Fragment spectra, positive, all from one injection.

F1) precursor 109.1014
67.0550/100% = C5H7+ (loss of C3H6), 109.1016/91% = C8H13+ precursor, 87.0046/45%, 81.0705/30% = C6H9+ (loss of C2H4), 96.0098/8%, 55.0551/7% = C4H7+ (loss of C4H6), 79.0549/5% = C6H7+ (loss of C2H6), 67.9357/4%
Interpretation: Composition C8H13+; not identified further. Estimated probability 1.00. RT = 403 s

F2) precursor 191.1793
95.0860/100% = C7H11+ (loss of C7H12), 135.1170/74% = C10H15+ (loss of C4H8), 109.1015/68% = C8H13+ (loss of C6H10), 191.1797/54% = C14H23+ precursor, 81.0705/53% = C6H9+, 121.1015/52% = C9H13+ (loss of C5H10), 107.0859/37% = C8H11+ (loss of C6H12), 173.1326/36%
93.0703/33% = C7H9+ (loss of C7H14), 147.1170/26% = C11H15+ (loss of C3H8), 149.1325/23% = C11H17+ (loss of C3H6), 131.0857/14%, 67.0549/14% = C5H7+, 79.0549/12% = C6H7+
Interpretation: Composition C14H23+; not identified further. Estimated probability 1.00. RT = 403 s

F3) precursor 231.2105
231.2108/100% = C17H27+ precursor, 135.1170/72% = C10H15+ (loss of C7H12), 121.1016/58% = C9H13+, 149.1328/43% = C11H17+ (loss of C6H10), 95.0860/40% = C7H11+, 109.1016/38% = C8H13+, 81.0705/36% = C6H9+, 175.1483/26% = C13H19+ (loss of C4H8)
213.1645/26%, 161.1328/24% = C12H17+ (loss of C5H10), 93.0705/20% = C7H9+, 147.1173/19% = C11H15+ (loss of C6H12), 133.1013/18% = C10H13+ (loss of C7H14), 123.1171/17% = C9H15+
Interpretation: Composition C17H27+; not identified further. Estimated probability 1.00. RT = 403 s.
Structure candidates for C17H28O [M+H-H2O]+, most likely first: OC1(C2CCC3CCCCC3C2)C2CCCCC21, p=0.11; 8-(cyclohepten-1-yl)spiro[4.5]decan-8-ol, OC1(C2=CCCCCC2)CCC2(CCCC2)CC1, p=0.05; di(cycloocten-1-yl)methanol, OC(C1=CCCCCCC1)C1=CCCCCCC1, p=0.04; none of these, p=0.80

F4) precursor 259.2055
259.2058/100% = C18H27O+ precursor, 241.1953/95% = C18H25+ (loss of H2O), 185.1326/19% = C14H17+ (loss of C4H10O), 145.1013/17% = C11H13+, 109.1016/17% = C8H13+, 95.0862/16% = C7H11+, 149.1324/16% = C11H17+, 81.0704/15% = C6H9+
159.1168/15% = C12H15+, 107.0860/14% = C8H11+, 135.1170/12% = C10H15+, 199.1484/12% = C15H19+ (loss of C3H8O), 131.0858/11% = C10H11+, 171.1168/11% = C13H15+ (loss of C5H12O)
Interpretation: Composition C18H27O+; not identified further. Estimated probability 1.00. RT = 403 s

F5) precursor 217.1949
217.1950/100% = C16H25+ precursor, 135.1169/37% = C10H15+ (loss of C6H10), 121.1013/36% = C9H13+ (loss of C7H12), 109.1015/30% = C8H13+, 147.1170/30% = C11H15+ (loss of C5H10), 95.0861/26% = C7H11+, 161.1325/26% = C12H17+ (loss of C4H8), 107.0860/19% = C8H11+
81.0704/18% = C6H9+, 93.0705/11% = C7H9+, 133.1017/10% = C10H13+ (loss of C6H12), 149.1329/9% = C11H17+ (loss of C5H8), 83.0861/8% = C6H11+, 67.0549/8% = C5H7+
Interpretation: Composition C16H25+; not identified further. Estimated probability 1.00. RT = 404 s

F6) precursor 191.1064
191.1068/100% = C12H15O2+ precursor, 135.1170/18% = C10H15+ (loss of C2O2), 95.0860/17% = C7H11+ (loss of C5H4O2), 121.1012/12% = C9H13+ (loss of C3H2O2), 109.1017/12% = C8H13+ (loss of C4H2O2), 163.1118/12% = C11H15O+ (loss of CO), 176.0836/10% = C11H12O2+•, 173.1327/9%
81.0704/9% = C6H9+, 107.0859/8% = C8H11+ (loss of C4H4O2), 173.0963/8% = C12H13O+ (loss of H2O), 145.1013/7% = C11H13+ (loss of CH2O2), 135.0807/7% = C9H11O+ (loss of C3H4O), 93.0703/6% = C7H9+ (loss of C5H6O2)
Interpretation: Composition C12H15O2+; not identified further. Estimated probability 1.00. RT = 406 s

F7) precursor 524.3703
184.0734/100% = C5H15NO4P+, 104.1074/75% = C5H14NO+, 86.0971/18% = C5H12N+, 524.3717/10% = C26H55NO7P+ precursor, 125.0003/8% = C2H6O4P+, 60.0817/7% = C3H10N+, 513.1306/5%, 307.0166/4%
331.0015/4%
Interpretation: lysophosphatidylcholine; LPC 18:0; C26H54NO7P; [M+H]+. RT = 412 s

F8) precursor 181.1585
181.1588/100% = C12H21O+ precursor, 163.1481/68% = C12H19+ (loss of H2O), 83.0861/57% = C6H11+ (loss of C6H10O), 116.9723/51%, 69.0706/42% = C5H9+, 140.0682/41%, 81.0705/40% = C6H9+, 107.0861/38% = C8H11+ (loss of C4H10O)
95.0862/36% = C7H11+ (loss of C5H10O), 55.0550/33% = C4H7+, 97.1017/31% = C7H13+ (loss of C5H8O), 121.1016/25% = C9H13+ (loss of C3H8O), 97.0654/20% = C6H9O+ (loss of C6H12), 139.9879/19%
Interpretation: Composition C12H21O+; not identified further. Estimated probability 1.00. RT = 415 s

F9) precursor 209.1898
69.0706/100% = C5H9+, 209.1902/89% = C14H25O+ precursor, 191.1794/88% = C14H23+ (loss of H2O), 135.1170/58% = C10H15+ (loss of C4H10O), 95.0860/55% = C7H11+, 81.0705/42% = C6H9+, 121.1014/38% = C9H13+ (loss of C5H12O), 83.0863/31% = C6H11+
55.0550/31% = C4H7+, 97.1016/30% = C7H13+, 107.0859/29% = C8H11+, 93.0704/29% = C7H9+, 109.1015/28% = C8H13+, 149.1327/27% = C11H17+ (loss of C3H8O)
Interpretation: Composition C14H25O+; not identified further. Likely class: Fatty Acyls. Estimated probability 1.00. RT = 415 s

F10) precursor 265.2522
265.2524/100% = C18H33O+ precursor, 69.0706/65% = C5H9+, 95.0860/63% = C7H11+, 83.0861/58% = C6H11+, 247.2419/54% = C18H31+ (loss of H2O), 81.0705/53% = C6H9+, 97.1016/52% = C7H13+, 109.1015/41% = C8H13+
135.1169/37% = C10H15+, 121.1013/37% = C9H13+, 149.1325/28% = C11H17+, 67.0549/26% = C5H7+, 55.0550/25% = C4H7+, 57.0707/23% = C4H9+
Interpretation: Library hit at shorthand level: FA 18:1 | C18H34O2 | [M+H-H2O]+. RT = 416 s

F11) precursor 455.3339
455.3346/100% = C24H48NaO6+ precursor, 115.0369/40% = C3H8NaO3+, 363.2871/3% = C21H40NaO3+ (loss of C3H8O3)
Interpretation: Ion C24H48NaO6+, likely [M+Na]+ of C24H48O6; structure open. Likely class: Fatty Acyls. Estimated probability 1.00. RT = 419 s

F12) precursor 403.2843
151.0755/100% = C9H11O2+, 191.1064/39% = C12H15O2+, 205.1223/22% = C13H17O2+, 177.0912/18% = C11H13O2+, 354.2629/9%, 192.9554/7%, 383.7437/7%, 327.7691/7%
217.8938/6%, 58.0308/5%
Interpretation: Composition C25H39O4+; not identified further. Estimated probability 1.00. RT = 424 s

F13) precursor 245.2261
245.2263/100% = C18H29+ precursor, 133.1013/45% = C10H13+, 119.0857/31% = C9H11+, 147.1169/29% = C11H15+ (loss of C7H14), 91.0548/29% = C7H7+, 105.0704/23% = C8H9+, 161.1326/21% = C12H17+ (loss of C6H12), 81.0705/19% = C6H9+
95.0858/19% = C7H11+, 121.1015/18% = C9H13+, 93.0704/17% = C7H9+, 175.1481/16% = C13H19+ (loss of C5H10), 67.0550/14% = C5H7+, 189.1639/12% = C14H21+ (loss of C4H8)
Interpretation: Composition C18H29+; not identified further. Estimated probability 1.00. RT = 426 s

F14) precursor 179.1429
81.0705/100% = C6H9+ (loss of C6H10O), 179.1429/95% = C12H19O+ precursor, 95.0860/71% = C7H11+ (loss of C5H8O), 67.0549/60% = C5H7+, 161.1326/56% = C12H17+ (loss of H2O), 109.1016/26% = C8H13+ (loss of C4H6O), 119.0858/24% = C9H11+ (loss of C3H8O), 133.1016/21% = C10H13+ (loss of C2H6O)
135.1171/19% = C10H15+ (loss of C2H4O), 105.0701/17% = C8H9+ (loss of C4H10O), 119.0496/15%, 93.0705/13% = C7H9+ (loss of C5H10O), 155.9750/11%, 121.1015/11% = C9H13+ (loss of C3H6O)
Interpretation: Composition C12H19O+; not identified further. Estimated probability 1.00. RT = 427 s

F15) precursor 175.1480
175.1481/100% = C13H19+ precursor, 133.1013/38% = C10H13+ (loss of C3H6), 119.0857/37% = C9H11+ (loss of C4H8), 105.0701/19% = C8H9+ (loss of C5H10), 147.1171/19% = C11H15+ (loss of C2H4), 91.0549/15% = C7H7+ (loss of C6H12), 93.0702/15% = C7H9+ (loss of C6H10), 81.0706/14% = C6H9+ (loss of C7H10)
95.0858/11% = C7H11+ (loss of C6H8), 107.0857/10% = C8H11+ (loss of C5H8), 67.0547/5% = C5H7+, 151.9385/4%, 55.0549/3% = C4H7+, 79.0549/3% = C6H7+ (loss of C7H12)
Interpretation: Composition C13H19+; not identified further. Estimated probability 1.00. RT = 427 s

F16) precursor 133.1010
105.0703/100% = C8H9+ (loss of C2H4), 133.1012/92% = C10H13+ precursor, 91.0548/90% = C7H7+ (loss of C3H6), 89.0025/14%, 98.0077/10%, 67.0549/6% = C5H7+ (loss of C5H6), 131.0860/6%, 92.0578/6%
55.0550/5% = C4H7+ (loss of C6H6), 79.0550/4% = C6H7+ (loss of C4H6)
Interpretation: Composition C10H13+; not identified further. Estimated probability 1.00. RT = 427 s

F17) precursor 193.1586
193.1588/100% = C13H21O+ precursor, 175.1483/86% = C13H19+ (loss of H2O), 95.0860/44% = C7H11+ (loss of C6H10O), 135.0441/37%, 81.0705/29% = C6H9+, 133.1013/26% = C10H13+ (loss of C3H8O), 109.1016/23% = C8H13+ (loss of C5H8O), 119.0858/23% = C9H11+ (loss of C4H10O)
147.1170/19% = C11H15+ (loss of C2H6O), 149.1324/18% = C11H17+ (loss of C2H4O), 93.0705/18% = C7H9+, 107.0859/17% = C8H11+ (loss of C5H10O), 67.0549/15% = C5H7+, 105.0701/14% = C8H9+ (loss of C5H12O)
Interpretation: Composition C13H21O+; not identified further. Estimated probability 1.00. RT = 428 s

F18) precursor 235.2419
95.0860/100% = C7H11+, 81.0705/96% = C6H9+, 109.1015/90% = C8H13+, 67.0550/58% = C5H7+, 123.1171/48% = C9H15+, 235.2424/32% = C17H31+ precursor, 69.0705/15% = C5H9+, 97.1016/12% = C7H13+
83.0861/11% = C6H11+, 137.1327/10% = C10H17+ (loss of C7H14), 151.1484/7% = C11H19+ (loss of C6H12), 55.0551/7% = C4H7+, 57.0708/6% = C4H9+
Interpretation: Composition C17H31+; not identified further. Estimated probability 1.00. RT = 428 s.
Structure candidates, most likely first: heptadeca-8,10-dien-7-ol, CCCCCCC=CC=CC(O)CCCCCC as [M+H-H2O]+, p=0.12; heptadeca-9,11-dien-8-ol, CCCCCC=CC=CC(O)CCCCCCC as [M+H-H2O]+, p=0.12; heptadeca-7,9-dien-6-ol, CCCCCCCC=CC=CC(O)CCCCC as [M+H-H2O]+, p=0.12; 3Z,6Z,9Z-Heptadecatriene, CCC=CCC=CCC=CCCCCCCC as [M+H]+, p=0.08; none of these, p=0.56

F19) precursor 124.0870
124.0871/100% = C6H10N3+ precursor, 69.0706/11% = C5H9+ (loss of CHN3), 81.0705/11%, 83.0611/5% = C4H7N2+ (loss of C2H3N), 116.9721/5%, 67.0549/3% = C5H7+ (loss of CH3N3), 55.0550/3% = C4H7+ (loss of C2H3N3), 107.0609/2% = C6H7N2+ (loss of NH3)
83.0862/2%, 55.9352/2%, 84.0451/2%, 90.0202/1%, 72.9379/1%, 81.0149/1%
Interpretation: Composition C6H10N3+; not identified further. Estimated probability 1.00. RT = 430 s

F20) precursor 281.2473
81.0705/100% = C6H9+, 57.0707/74% = C4H9+, 71.0863/73% = C5H11+, 67.0550/47% = C5H7+, 95.0860/46% = C7H11+, 141.1276/45% = C9H17O+, 107.0860/33% = C8H11+, 69.0706/33% = C5H9+
123.1173/30% = C9H15+, 83.0862/30% = C6H11+, 109.1015/30% = C8H13+, 133.1013/26% = C10H13+, 97.1017/23% = C7H13+, 79.0549/20% = C6H7+
Interpretation: Composition C18H33O2+; not identified further. Estimated probability 1.00. RT = 432 s

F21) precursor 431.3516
135.0806/100% = C9H11O+, 311.2946/28% = C20H39O2+, 175.1118/27% = C12H15O+, 85.0652/15% = C5H9O+, 413.3405/15% = C28H45O2+ (loss of H2O), 151.0754/11% = C9H11O2+, 189.1276/11% = C13H17O+, 431.3491/11% = C28H47O3+ precursor
161.0962/8% = C11H13O+, 90.9771/8%, 271.7273/6%, 328.9887/6%, 149.0959/6% = C10H13O+, 148.1280/5%
Interpretation: Composition C28H47O3+; not identified further. Estimated probability 0.99. RT = 442 s

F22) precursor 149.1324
149.1326/100% = C11H17+ precursor, 93.0704/52% = C7H9+ (loss of C4H8), 107.0859/41% = C8H11+ (loss of C3H6), 121.1012/26% = C9H13+ (loss of C2H4), 81.0704/24% = C6H9+ (loss of C5H8), 121.0288/19%, 79.0549/13% = C6H7+ (loss of C5H10), 105.0704/10% = C8H9+ (loss of C3H8)
67.9357/9%, 69.0706/9% = C5H9+ (loss of C6H8), 67.0552/9% = C5H7+ (loss of C6H10), 126.9726/7%, 140.9512/7%, 144.9829/6%
Interpretation: Composition C11H17+; not identified further. Estimated probability 1.00. RT = 466 s

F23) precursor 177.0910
177.0911/100% = C11H13O2+ precursor, 149.0961/18% = C10H13O+ (loss of CO), 121.0653/13% = C8H9O+ (loss of C3H4O), 119.0499/11% = C8H7O+ (loss of C3H6O), 153.9369/7%, 159.0805/6% = C11H11O+ (loss of H2O), 58.0659/5%, 131.0857/4% = C10H11+ (loss of CH2O2)
91.0551/3% = C7H7+ (loss of C4H6O2), 162.0676/3% = C10H10O2+•, 121.1011/2% = C9H13+ (loss of C2O2), 131.9741/2%, 107.0856/2% = C8H11+ (loss of C3H2O2), 85.9018/2%
Interpretation: Composition C11H13O2+; not identified further. Estimated probability 1.00. RT = 473 s

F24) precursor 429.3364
191.1067/100% = C12H15O2+, 205.1222/35% = C13H17O2+, 151.0757/29% = C9H11O2+, 177.0911/29% = C11H13O2+, 175.1122/18% = C12H15O+, 429.3363/18% = C28H45O3+ precursor, 189.1273/16% = C13H17O+, 69.0706/8% = C5H9+
161.0951/8%, 149.0961/7% = C10H13O+, 81.0704/6% = C6H9+, 192.1109/6%, 168.1740/4%, 160.1761/4%
Interpretation: Composition C28H45O3+; not identified further. Estimated probability 1.00. RT = 489 s

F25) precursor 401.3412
383.3306/100% = C27H43O+ (loss of H2O), 365.3214/27% = C27H41+ (loss of 2 H2O), 401.3405/23% = C27H45O2+ precursor, 133.1013/18% = C10H13+, 384.3331/18%, 95.0861/17% = C7H11+, 157.1015/16% = C12H13+, 109.1016/12% = C8H13+
81.0705/10% = C6H9+, 105.0705/9% = C8H9+, 163.1113/9% = C11H15O+, 135.1173/8% = C10H15+, 275.2376/7% = C19H31O+, 159.1167/7% = C12H15+
Interpretation: Composition C27H45O2+; not identified further. Estimated probability 1.00. RT = 503 s

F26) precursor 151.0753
151.0755/100% = C9H11O2+ precursor, 123.0807/30% = C8H11O+ (loss of CO), 95.0860/22% = C7H11+ (loss of C2O2), 67.0550/9% = C5H7+ (loss of C4H4O2), 88.0049/7%, 105.0699/5% = C8H9+ (loss of CH2O2), 97.0101/4%, 109.0764/4%
133.0763/4%, 110.0844/3%, 110.0604/3%, 93.0709/3% = C7H9+ (loss of C2H2O2), 110.0715/3%, 66.9922/2%
Interpretation: Composition C9H11O2+; not identified further. Estimated probability 0.99. RT = 506 s

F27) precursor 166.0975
124.0873/100% = C6H10N3+ (loss of C2H2O), 166.0978/59% = C8H12N3O+ precursor, 149.0714/17% = C8H9N2O+ (loss of NH3), 83.0611/13% = C4H7N2+ (loss of C4H5NO), 125.0825/12%, 148.0873/12% = C8H10N3+ (loss of H2O), 115.9646/11%, 125.0712/9% = C6H9N2O+ (loss of C2H3N)
133.9749/7%, 84.0452/6% = C4H6NO+ (loss of C4H6N2), 116.9720/5%
Interpretation: Composition C8H12N3O+; not identified further. Estimated probability 0.99. RT = 704 s

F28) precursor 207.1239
165.1138/100% = C8H13N4+ (loss of C2H2O), 207.1242/32% = C10H15N4O+ precursor, 148.0872/31% = C8H10N3+ (loss of C2H5NO), 166.0976/30% = C8H12N3O+ (loss of C2H3N), 124.0875/30% = C6H10N3+ (loss of C4H5NO), 83.0610/22% = C4H7N2+, 115.9645/17%, 133.9750/11%
58.0661/10% = C3H8N+, 84.0451/6% = C4H6NO+, 125.0712/6% = C6H9N2O+ (loss of C4H6N2), 190.0963/6%, 80.9486/5%
Interpretation: Composition C10H15N4O+; not identified further. Estimated probability 1.00. RT = 706 s

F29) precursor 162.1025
162.1025/100% = C9H12N3+ precursor, 122.0713/6% = C6H8N3+ (loss of C3H4), 121.0759/5% = C7H9N2+ (loss of C2H3N), 140.0822/3%, 135.0913/3% = C8H11N2+ (loss of HCN), 122.0844/2% = C7H10N2+•, 94.0656/2% = C6H8N+ (loss of C3H4N2)
Interpretation: Composition C9H12N3+; not identified further. Estimated probability 1.00. RT = 707 s

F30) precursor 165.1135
124.0872/100% = C6H10N3+ (loss of C2H3N), 165.1136/77% = C8H13N4+ precursor, 148.0871/59% = C8H10N3+ (loss of NH3), 83.0611/56% = C4H7N2+ (loss of C4H6N2), 107.0609/25% = C6H7N2+ (loss of C2H6N2), 125.0825/17% = C5H9N4+ (loss of C3H4), 123.0920/11% = C7H11N2+ (loss of CH2N2), 125.0714/9%
84.0451/7%, 147.0920/7%, 59.0612/6% = C2H7N2+, 115.9646/5%, 149.0709/5%, 149.0822/4% = C7H9N4+ (loss of CH4)
Interpretation: Composition C8H13N4+; not identified further. Estimated probability 1.00. RT = 707 s

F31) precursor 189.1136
189.1140/100% = C10H13N4+ precursor, 148.0872/35% = C8H10N3+ (loss of C2H3N), 172.0872/25% = C10H10N3+ (loss of NH3), 107.0608/24% = C6H7N2+ (loss of C4H6N2), 149.0822/4% = C7H9N4+ (loss of C3H4), 173.0821/4% = C9H9N4+ (loss of CH4), 108.0815/4% = C7H10N+ (loss of C3H3N3), 147.0918/4% = C9H11N2+ (loss of CH2N2)
149.0710/3%, 161.1072/3%, 131.0602/2% = C8H7N2+ (loss of C2H6N2), 146.0839/2%, 121.0763/2% = C7H9N2+ (loss of C3H4N2)
Interpretation: Composition C10H13N4+; not identified further. Estimated probability 1.00. RT = 707 s

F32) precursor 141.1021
141.1024/100% = C7H13N2O+ precursor, 99.0922/86% = C5H11N2+ (loss of C2H2O), 74.0972/75% = C4H12N+ (loss of C3HNO), 59.0613/29% = C2H7N2+ (loss of C5H6O), 82.0658/21% = C5H8N+ (loss of C2H5NO), 58.0660/21% = C3H8N+ (loss of C4H5NO), 100.0762/18% = C5H10NO+ (loss of C2H3N), 83.0499/18% = C5H7O+ (loss of C2H6N2)
100.1127/15%, 98.0718/15%, 118.9676/14%, 98.0968/12% = C6H12N+ (loss of HNCO), 75.1003/11%, 113.1076/9% = C6H13N2+ (loss of CO)
Interpretation: Composition C7H13N2O+; not identified further. Estimated probability 1.00. RT = 708 s

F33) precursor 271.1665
271.1667/100% = C14H19N6+ precursor, 148.0869/28% = C8H10N3+, 230.1398/28% = C12H16N5+ (loss of C2H3N), 124.0873/27% = C6H10N3+, 189.1129/13% = C10H13N4+ (loss of C4H6N2), 254.2486/12%, 231.1227/5%, 254.1399/5% = C14H16N5+ (loss of NH3)
91.1159/4%, 258.2549/4%, 172.0867/4% = C10H10N3+ (loss of C4H9N3), 88.8766/4%, 96.9885/4%, 111.9426/4%
Interpretation: Composition C14H19N6+; not identified further. This ion alone may not settle the call. Estimated probability 0.96. RT = 710 s

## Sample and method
Sample origin: Rattus norvegicus
Mass spectrometer: Q Exactive
Strain: Sprague Dawley
Sleep: sleep deprivation
Treatment: prebiotic diet (GOS and polydextrose)
Material: feces
Latitude and longitude as deposited: 42.06 N, 87.67 W
Time: time point 4
Method: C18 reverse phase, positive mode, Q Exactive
Extract: methanol-water methanol-water (1:1)
Dataset: ONR Primary - Stool and Plasma
Tags: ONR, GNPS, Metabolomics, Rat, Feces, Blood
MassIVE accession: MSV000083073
